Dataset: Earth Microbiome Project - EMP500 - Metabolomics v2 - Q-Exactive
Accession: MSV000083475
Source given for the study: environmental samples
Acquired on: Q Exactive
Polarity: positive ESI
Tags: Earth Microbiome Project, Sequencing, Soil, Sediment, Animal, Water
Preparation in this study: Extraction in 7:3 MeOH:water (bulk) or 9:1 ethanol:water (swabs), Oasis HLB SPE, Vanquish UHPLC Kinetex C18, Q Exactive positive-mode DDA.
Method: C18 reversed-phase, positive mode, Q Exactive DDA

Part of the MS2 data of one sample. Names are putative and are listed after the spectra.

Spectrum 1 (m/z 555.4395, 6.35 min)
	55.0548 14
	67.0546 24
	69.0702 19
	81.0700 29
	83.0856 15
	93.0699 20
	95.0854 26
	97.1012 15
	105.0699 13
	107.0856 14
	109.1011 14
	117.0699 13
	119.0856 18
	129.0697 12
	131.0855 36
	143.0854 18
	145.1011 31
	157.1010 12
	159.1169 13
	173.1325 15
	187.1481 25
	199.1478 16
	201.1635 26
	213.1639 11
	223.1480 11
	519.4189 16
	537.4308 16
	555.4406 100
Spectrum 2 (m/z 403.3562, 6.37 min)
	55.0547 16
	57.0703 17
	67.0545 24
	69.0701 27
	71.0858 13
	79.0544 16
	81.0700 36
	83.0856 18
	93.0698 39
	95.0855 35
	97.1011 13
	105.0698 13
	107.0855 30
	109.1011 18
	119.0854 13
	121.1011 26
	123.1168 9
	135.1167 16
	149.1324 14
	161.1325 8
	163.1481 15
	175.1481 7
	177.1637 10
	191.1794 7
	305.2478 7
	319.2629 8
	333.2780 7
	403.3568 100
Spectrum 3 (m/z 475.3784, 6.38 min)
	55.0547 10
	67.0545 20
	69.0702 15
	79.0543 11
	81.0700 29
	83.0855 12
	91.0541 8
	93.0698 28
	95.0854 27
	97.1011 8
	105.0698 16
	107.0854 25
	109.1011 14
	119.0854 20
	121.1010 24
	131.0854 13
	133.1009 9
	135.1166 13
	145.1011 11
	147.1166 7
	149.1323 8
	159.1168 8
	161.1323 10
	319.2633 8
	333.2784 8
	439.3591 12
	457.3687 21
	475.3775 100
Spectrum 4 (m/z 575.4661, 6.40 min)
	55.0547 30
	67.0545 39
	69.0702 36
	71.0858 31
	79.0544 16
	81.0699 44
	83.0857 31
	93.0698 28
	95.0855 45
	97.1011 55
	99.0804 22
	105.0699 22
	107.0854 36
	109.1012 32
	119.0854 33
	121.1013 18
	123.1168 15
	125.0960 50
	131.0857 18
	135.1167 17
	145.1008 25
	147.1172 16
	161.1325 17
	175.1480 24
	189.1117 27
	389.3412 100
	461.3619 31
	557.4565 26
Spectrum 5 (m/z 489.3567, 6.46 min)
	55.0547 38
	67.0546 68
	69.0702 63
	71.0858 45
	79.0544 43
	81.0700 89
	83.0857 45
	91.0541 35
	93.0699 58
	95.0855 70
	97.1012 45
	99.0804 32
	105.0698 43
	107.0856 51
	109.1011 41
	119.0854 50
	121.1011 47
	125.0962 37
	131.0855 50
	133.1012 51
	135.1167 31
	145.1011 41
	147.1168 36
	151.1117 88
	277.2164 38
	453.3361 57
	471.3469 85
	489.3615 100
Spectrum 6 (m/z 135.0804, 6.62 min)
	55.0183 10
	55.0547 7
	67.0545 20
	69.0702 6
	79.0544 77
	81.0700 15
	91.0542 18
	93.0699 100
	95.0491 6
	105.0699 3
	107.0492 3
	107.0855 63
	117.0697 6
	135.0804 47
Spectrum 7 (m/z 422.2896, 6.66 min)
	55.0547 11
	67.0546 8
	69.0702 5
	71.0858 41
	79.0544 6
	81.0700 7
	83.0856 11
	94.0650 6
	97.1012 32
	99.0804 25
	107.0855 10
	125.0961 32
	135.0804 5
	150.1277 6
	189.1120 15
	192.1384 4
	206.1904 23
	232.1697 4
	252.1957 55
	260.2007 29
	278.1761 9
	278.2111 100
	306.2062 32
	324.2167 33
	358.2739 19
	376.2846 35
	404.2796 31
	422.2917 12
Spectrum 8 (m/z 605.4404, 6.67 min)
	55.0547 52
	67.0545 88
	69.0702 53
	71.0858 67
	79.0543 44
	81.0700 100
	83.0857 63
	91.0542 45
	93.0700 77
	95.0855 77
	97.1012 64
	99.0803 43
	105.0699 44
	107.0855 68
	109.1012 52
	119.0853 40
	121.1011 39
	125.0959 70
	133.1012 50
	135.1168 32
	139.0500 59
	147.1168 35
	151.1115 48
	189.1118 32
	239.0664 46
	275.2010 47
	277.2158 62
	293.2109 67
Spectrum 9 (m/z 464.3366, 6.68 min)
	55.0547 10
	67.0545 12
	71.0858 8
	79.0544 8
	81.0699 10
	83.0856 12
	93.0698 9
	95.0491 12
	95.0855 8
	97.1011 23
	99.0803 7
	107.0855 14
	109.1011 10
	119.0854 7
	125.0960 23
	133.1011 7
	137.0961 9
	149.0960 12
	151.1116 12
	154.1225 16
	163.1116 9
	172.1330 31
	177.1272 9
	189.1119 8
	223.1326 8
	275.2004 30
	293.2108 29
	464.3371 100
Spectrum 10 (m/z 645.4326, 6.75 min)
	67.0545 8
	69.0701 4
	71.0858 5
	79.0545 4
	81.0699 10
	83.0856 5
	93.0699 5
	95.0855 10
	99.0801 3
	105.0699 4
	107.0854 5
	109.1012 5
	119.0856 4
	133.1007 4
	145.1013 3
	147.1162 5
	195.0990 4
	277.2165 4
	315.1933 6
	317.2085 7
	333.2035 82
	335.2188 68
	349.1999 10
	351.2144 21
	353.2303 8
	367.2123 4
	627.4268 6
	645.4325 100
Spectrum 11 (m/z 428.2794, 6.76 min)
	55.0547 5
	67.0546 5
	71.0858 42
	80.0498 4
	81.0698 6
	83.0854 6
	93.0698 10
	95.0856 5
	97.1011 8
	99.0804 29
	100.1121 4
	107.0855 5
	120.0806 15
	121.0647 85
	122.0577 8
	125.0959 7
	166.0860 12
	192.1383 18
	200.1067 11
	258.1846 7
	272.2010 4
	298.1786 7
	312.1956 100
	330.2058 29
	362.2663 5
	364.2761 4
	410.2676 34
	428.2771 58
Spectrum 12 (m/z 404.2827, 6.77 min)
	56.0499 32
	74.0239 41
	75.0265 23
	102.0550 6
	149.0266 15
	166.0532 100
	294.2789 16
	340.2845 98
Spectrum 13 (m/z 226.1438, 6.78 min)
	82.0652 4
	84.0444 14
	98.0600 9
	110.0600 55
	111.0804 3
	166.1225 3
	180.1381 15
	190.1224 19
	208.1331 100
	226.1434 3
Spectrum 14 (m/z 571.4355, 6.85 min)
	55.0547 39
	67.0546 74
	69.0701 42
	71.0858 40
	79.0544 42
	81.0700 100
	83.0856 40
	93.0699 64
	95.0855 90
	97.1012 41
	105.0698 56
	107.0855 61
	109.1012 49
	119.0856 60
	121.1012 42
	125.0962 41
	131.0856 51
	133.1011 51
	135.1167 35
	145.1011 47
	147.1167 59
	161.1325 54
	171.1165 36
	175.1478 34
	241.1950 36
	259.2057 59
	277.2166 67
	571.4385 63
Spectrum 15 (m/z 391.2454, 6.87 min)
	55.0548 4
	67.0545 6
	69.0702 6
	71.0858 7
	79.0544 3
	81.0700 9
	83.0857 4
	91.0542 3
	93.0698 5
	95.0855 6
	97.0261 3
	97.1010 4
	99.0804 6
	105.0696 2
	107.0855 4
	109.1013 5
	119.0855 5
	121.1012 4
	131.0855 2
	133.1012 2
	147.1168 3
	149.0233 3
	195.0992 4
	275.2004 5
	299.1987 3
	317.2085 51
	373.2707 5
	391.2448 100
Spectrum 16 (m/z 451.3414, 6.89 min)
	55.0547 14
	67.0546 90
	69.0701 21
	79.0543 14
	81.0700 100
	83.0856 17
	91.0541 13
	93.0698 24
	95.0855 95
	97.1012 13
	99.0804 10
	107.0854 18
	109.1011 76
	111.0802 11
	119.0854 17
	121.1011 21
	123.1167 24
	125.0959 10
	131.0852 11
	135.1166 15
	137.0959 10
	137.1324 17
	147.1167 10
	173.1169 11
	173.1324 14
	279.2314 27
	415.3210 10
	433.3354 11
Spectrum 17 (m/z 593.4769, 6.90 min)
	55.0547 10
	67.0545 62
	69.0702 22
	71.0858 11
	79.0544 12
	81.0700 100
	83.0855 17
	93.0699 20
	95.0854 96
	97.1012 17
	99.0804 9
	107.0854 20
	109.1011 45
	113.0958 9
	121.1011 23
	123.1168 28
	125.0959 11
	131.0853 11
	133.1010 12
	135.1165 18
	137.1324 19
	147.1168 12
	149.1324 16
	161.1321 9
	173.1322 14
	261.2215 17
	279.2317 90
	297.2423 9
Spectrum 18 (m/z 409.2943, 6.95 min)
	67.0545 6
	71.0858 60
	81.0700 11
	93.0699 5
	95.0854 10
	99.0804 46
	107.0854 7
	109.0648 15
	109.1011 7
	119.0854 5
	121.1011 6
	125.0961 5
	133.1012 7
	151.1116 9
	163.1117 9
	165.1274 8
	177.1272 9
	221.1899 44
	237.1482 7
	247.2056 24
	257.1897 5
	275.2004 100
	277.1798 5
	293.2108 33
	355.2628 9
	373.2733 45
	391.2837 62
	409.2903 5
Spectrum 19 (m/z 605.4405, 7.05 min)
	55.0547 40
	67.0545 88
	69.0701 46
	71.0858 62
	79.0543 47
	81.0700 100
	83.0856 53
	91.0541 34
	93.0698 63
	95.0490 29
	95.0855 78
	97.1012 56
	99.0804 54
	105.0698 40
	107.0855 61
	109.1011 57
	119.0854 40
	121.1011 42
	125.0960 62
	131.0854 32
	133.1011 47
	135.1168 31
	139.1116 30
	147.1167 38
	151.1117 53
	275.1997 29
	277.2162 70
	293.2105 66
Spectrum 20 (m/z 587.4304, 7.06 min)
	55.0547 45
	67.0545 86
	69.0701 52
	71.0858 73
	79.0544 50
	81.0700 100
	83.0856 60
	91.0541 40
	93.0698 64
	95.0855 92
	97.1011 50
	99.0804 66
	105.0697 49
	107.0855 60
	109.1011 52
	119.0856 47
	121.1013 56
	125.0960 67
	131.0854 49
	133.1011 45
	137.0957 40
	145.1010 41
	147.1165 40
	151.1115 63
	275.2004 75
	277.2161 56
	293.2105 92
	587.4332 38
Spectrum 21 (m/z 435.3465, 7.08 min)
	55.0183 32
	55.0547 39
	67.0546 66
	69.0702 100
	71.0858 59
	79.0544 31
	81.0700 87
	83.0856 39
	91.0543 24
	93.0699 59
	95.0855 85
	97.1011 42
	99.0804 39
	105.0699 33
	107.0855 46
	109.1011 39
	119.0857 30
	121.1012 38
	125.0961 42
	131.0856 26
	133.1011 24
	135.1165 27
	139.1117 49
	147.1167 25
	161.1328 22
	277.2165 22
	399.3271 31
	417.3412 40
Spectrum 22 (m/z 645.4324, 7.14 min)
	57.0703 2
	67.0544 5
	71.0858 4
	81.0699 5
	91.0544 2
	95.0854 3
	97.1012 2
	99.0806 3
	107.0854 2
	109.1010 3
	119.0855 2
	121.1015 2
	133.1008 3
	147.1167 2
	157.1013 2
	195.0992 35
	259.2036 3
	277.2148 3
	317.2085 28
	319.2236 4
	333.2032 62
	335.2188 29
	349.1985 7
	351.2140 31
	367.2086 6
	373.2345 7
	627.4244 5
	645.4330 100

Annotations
1 (555.4395): Ion formula C36H59O4+; adduct and structure open.
2 (403.3562): Ion formula C27H47O2+; adduct and structure open.
3 (475.3784): Ion formula C30H51O4+; adduct and structure open.
4 (575.4661): Tentative composition C36H63O5+. Another ion of the same compound would help confirm this.
5 (489.3567): No confident match or formula.
6 (135.0804): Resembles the [M+H]+ spectrum of Benzyl alcohol (OCc1ccccc1, m/z 109.0648); the precursor differs by +C2H2. Formula C9H10O, [M+H]+. Suggests C2H2 more (two carbons and a double bond). The scaffold is a hypothesis.
7 (422.2896): Ion C24H40NO5+, likely [M+H]+ of C24H39NO5; structure open.
8 (605.4404): Ion formula C36H61O7+; adduct and structure open.
9 (464.3366): Tentative composition C27H46NO5+.
10 (645.4326): Ion C36H62NaO8+, likely [M+Na]+ of C36H62O8; structure open.
Candidates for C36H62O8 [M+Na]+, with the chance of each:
- CCCCCC1OC1CC1OC1CCCCCCCC(=O)OOC(=O)CCCCCCCC1OC1CC1OC1CCCCC (in silico): 0.07
- CCCCCC(=CCC=CCCCCCCCC(=O)OC(CCCCCCC=CCC=C(CCCCC)OO)C(=O)O)OO: 0.05
- CCCCCC(C=CC=CCCCCCCCC(=O)OOC(=O)CCCCCCCC=CC=CC(CCCCC)OO)OO (in silico): 0.03
- none of these: 0.85
11 (428.2794): Tentative composition C26H38NO4+.
12 (404.2827): Ion C21H42NO4S+, likely [M+H]+ of C21H41NO4S; structure open.
Candidates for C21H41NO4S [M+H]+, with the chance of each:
- 2-(hexadecanoylamino)-4-methylsulfinylbutanoic acid, CCCCCCCCCCCCCCCC(=O)NC(CCS(C)=O)C(=O)O (in silico): 0.16
- none of these: 0.84
13 (226.1438): Ion C12H20NO3+, likely [M+H]+ of C12H19NO3; structure open.
14 (571.4355): Ion formula C36H59O5+; adduct and structure open.
15 (391.2454): Ion C21H36NaO5+, likely [M+Na]+ of C21H36O5; structure open.
16 (451.3414): Ion formula C27H47O5+; adduct and structure open.
17 (593.4769): Ion formula C36H65O6+; adduct and structure open.
18 (409.2943): Tentative composition C24H41O5+.
19 (605.4405): Ion formula C36H61O7+; adduct and structure open.
20 (587.4304): Tentative composition C36H59O6+.
21 (435.3465): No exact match. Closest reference: 10-Gingerol, CCCCCCCCCC(O)CC(=O)CCc1ccc(O)c(OC)c1 ([M+H]+ 351.2530), shifted by +84.0939 (+C6H12). Likely C27H46O4, observed as [M+H]+. The formula is firmer than the structure.
22 (645.4324): Ion C36H62NaO8+, likely [M+Na]+ of C36H62O8; structure open.
Candidates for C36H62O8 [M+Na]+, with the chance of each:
- CCCCCC1OC1CC1OC1CCCCCCCC(=O)OOC(=O)CCCCCCCC1OC1CC1OC1CCCCC (in silico): 0.07
- CCCCCC(=CCC=CCCCCCCCC(=O)OC(CCCCCCC=CCC=C(CCCCC)OO)C(=O)O)OO: 0.05
- CCCCCC(C=CC=CCCCCCCCC(=O)OOC(=O)CCCCCCCC=CC=CC(CCCCC)OO)OO (in silico): 0.03
- none of these: 0.85
